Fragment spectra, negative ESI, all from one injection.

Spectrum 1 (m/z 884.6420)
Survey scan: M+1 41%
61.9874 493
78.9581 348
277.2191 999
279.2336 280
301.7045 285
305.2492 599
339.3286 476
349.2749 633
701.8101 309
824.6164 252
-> Level 3: PC 40:3 | C48H90NO8P | [M+HCOO]-. RT = 11.7 min

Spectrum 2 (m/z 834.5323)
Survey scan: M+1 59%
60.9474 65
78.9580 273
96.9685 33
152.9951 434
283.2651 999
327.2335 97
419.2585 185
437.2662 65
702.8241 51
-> Ion C46H77NO10P-, likely [M-H]- of C46H78NO10P; structure open. Class: Glycerophospholipids. (p = 0.97). RT = 12.8 min

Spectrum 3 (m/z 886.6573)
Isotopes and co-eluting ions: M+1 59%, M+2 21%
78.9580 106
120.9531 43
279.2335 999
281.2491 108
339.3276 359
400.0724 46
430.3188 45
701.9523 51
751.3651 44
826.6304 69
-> Ion C49H93NO10P-, likely [M+HCOO]- of C48H92NO8P; structure open. (p = 0.91). RT = 12.1 min

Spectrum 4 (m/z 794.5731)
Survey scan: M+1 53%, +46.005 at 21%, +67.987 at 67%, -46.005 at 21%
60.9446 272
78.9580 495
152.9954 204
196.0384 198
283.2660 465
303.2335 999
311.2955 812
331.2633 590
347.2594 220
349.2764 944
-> Fragments are those of a phosphatidylethanolamine. Mass fits PE 20:0_20:4, C45H82NO8P, as [M-H]-. RT = 11.7 min

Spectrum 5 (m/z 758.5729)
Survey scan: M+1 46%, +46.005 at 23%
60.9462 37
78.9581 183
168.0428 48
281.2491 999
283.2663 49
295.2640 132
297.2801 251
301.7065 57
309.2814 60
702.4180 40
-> Level 3: PE 18:1_19:0 | C42H82NO8P | [M-H]-. RT = 12.0 min

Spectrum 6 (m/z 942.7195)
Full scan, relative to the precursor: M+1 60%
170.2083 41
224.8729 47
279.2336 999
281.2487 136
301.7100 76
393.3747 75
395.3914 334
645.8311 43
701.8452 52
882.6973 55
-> PC 18:2_26:0, C52H100NO8P, [M+HCOO]-; phosphatidylcholine by its class-specific fragments. RT = 13.2 min

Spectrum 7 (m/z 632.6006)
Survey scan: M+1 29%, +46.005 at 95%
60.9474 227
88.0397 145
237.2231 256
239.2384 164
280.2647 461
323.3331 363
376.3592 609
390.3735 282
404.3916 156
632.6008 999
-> [M-H]- of Cer 41:2;O2, C41H79NO3. (p = 1.00). RT = 12.5 min

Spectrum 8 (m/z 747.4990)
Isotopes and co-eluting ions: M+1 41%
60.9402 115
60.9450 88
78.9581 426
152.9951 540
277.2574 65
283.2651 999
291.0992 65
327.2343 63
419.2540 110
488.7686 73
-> Level 3: PA 18:0_22:6 | C43H73O8P | [M-H]-. RT = 16.9 min

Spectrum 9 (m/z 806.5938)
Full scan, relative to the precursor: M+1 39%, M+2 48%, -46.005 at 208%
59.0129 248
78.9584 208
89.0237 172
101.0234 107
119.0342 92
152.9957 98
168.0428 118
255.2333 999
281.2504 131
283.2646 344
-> Level 3: PC 16:0_18:0 | C42H84NO8P | [M+HCOO]-. RT = 11.7 min

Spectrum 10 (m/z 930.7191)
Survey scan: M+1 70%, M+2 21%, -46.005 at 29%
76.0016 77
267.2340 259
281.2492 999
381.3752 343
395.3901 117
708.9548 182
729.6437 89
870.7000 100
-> phosphatidylcholine; PC 43:1; C51H100NO8P; [M+HCOO]-. RT = 13.4 min

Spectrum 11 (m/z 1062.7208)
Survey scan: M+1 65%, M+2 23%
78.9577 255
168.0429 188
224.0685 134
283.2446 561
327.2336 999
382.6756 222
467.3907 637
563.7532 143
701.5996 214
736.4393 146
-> [M+HCOO]- of PC 54:12, C62H100NO8P. (p = 0.90). RT = 11.7 min

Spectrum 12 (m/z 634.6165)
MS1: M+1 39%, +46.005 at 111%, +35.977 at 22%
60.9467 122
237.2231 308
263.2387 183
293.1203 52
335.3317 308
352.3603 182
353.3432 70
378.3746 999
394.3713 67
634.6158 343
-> Ion C41H80NO3-, likely [M-H]- of C41H81NO3; structure open. Class: Sphingolipids. (p = 0.96). RT = 13.1 min

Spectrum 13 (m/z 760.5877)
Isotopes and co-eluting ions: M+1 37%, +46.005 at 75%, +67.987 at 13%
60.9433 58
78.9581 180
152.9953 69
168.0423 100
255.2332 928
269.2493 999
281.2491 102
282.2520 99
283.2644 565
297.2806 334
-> Ion C42H83NO8P-, likely [M-H]- of C42H84NO8P; structure open. (p = 0.92). RT = 11.8 min

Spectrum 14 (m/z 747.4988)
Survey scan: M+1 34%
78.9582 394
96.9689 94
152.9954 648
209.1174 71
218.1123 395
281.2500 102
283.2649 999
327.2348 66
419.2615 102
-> Lipid: PA 18:0_22:6 (C43H73O8P, [M-H]-). RT = 16.2 min

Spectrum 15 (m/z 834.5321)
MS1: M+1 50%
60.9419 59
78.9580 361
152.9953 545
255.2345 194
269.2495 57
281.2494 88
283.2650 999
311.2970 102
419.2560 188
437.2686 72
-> Ion C46H77NO10P-, likely [M-H]- of C46H78NO10P; structure open. (p = 0.95). RT = 11.9 min

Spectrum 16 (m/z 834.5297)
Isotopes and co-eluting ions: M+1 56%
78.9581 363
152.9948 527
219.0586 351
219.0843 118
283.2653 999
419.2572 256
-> Ion C46H77NO10P-, likely [M-H]- of C46H78NO10P; structure open. (p = 0.95). RT = 16.8 min

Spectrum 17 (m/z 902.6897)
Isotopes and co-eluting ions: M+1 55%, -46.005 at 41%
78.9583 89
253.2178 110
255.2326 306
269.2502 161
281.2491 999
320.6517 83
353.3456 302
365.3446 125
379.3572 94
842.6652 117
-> Level 3: PC 41:1 | C49H96NO8P | [M+HCOO]-. RT = 12.8 min

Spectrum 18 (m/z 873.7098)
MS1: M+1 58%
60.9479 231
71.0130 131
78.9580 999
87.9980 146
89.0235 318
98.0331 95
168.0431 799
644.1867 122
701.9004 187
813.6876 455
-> Lipid: SM 43:1;O2 (C48H97N2O6P, [M+HCOO]-). RT = 13.0 min

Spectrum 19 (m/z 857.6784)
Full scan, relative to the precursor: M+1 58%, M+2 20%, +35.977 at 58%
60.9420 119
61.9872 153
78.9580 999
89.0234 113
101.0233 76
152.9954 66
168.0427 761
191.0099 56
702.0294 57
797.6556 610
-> SM 42:2;O2, C47H93N2O6P, [M+HCOO]-; sphingomyelin by its class-specific fragments. RT = 11.9 min

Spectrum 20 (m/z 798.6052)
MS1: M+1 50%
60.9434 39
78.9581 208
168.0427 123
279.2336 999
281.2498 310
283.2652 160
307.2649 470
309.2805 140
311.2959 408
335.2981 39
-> Ion C45H85NO8P-, likely [M-H]- of C45H86NO8P; structure open. (p = 0.93). RT = 11.5 min.
Ranked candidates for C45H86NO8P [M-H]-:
0.18 CCCCCC=CCC=CCCCCCCCCCC(=O)OC(COC(=O)CCCCCCCCCCCCCCCCC)COP(=O)(O)OCCN(C)C
0.11 CCCCCC=CCC=CCCCCCCCCCC(=O)OCC(COP(=O)(O)OCCN(C)C)OC(=O)CCCCCCCCCCCCCCCCC
0.71 none of these

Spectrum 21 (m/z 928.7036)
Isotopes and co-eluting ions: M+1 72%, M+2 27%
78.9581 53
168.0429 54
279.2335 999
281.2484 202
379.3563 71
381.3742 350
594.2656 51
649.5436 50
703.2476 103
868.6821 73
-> PC 18:2_25:0, C51H98NO8P, [M+HCOO]-; phosphatidylcholine by its class-specific fragments. Chain lengths come from the fragments; sn-positions and double-bond positions are open. RT = 13.0 min

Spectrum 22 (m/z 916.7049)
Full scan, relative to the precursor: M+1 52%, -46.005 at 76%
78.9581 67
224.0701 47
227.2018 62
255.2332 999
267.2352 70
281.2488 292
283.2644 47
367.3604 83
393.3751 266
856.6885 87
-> phosphatidylcholine; PC 16:0_26:1; C50H98NO8P; [M+HCOO]-. RT = 13.0 min

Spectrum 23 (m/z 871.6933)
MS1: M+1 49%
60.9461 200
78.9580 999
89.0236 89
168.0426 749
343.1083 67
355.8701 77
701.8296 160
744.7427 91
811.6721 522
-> Level 3: SM 43:2;O2 | C48H95N2O6P | [M+HCOO]-. RT = 12.4 min

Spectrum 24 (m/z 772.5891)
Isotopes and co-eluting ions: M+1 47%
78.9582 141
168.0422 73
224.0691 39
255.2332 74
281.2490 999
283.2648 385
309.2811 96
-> Ion C43H83NO8P-, likely [M-H]- of C43H84NO8P; structure open. (p = 0.98). RT = 11.9 min.
Ranked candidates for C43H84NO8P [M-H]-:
0.07 PE-NMe2(18:1(11Z)/18:0), CCCCCCC=CCCCCCCCCCC(=O)OCC(COP(=O)(O)OCCN(C)C)OC(=O)CCCCCCCCCCCCCCCCC
0.04 CCCCCCCCC=CCCCCCCCC(=O)OC(COC(=O)CCCCCCCCCCCCCCCCC)COP(=O)([O-])OC[N+](C)(C)C
0.89 none of these

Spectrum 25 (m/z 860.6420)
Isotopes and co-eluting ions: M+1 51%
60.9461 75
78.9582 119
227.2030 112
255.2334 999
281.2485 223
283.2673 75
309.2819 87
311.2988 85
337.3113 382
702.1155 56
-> [M+HCOO]- of PC 38:1, C46H90NO8P. (p = 0.96). RT = 11.9 min

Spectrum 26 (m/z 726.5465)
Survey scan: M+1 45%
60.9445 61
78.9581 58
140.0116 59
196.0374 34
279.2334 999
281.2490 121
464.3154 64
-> Ion C41H77NO7P-, likely [M-H]- of C41H78NO7P; structure open. (p = 0.97). RT = 11.6 min

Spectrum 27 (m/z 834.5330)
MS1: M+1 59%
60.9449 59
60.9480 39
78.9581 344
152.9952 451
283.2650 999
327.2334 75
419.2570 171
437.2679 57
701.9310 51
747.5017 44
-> Ion C46H77NO10P-, likely [M-H]- of C46H78NO10P; structure open. (p = 0.97). RT = 12.6 min

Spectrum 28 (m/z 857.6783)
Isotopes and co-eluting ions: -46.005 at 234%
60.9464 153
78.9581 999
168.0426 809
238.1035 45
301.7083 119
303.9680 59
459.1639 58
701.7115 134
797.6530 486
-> Lipid: SM 42:2;O2 (C47H93N2O6P, [M+HCOO]-). RT = 12.3 min

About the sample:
Organism: Danio rerio
Acquired on: Thermo Q Exactive HF-X Orbitrap
Genotype: wild type
Time: 4 weeks
Material: muscle
Method: reversed phase C18, positive/negative switching, lipidomics
Sample: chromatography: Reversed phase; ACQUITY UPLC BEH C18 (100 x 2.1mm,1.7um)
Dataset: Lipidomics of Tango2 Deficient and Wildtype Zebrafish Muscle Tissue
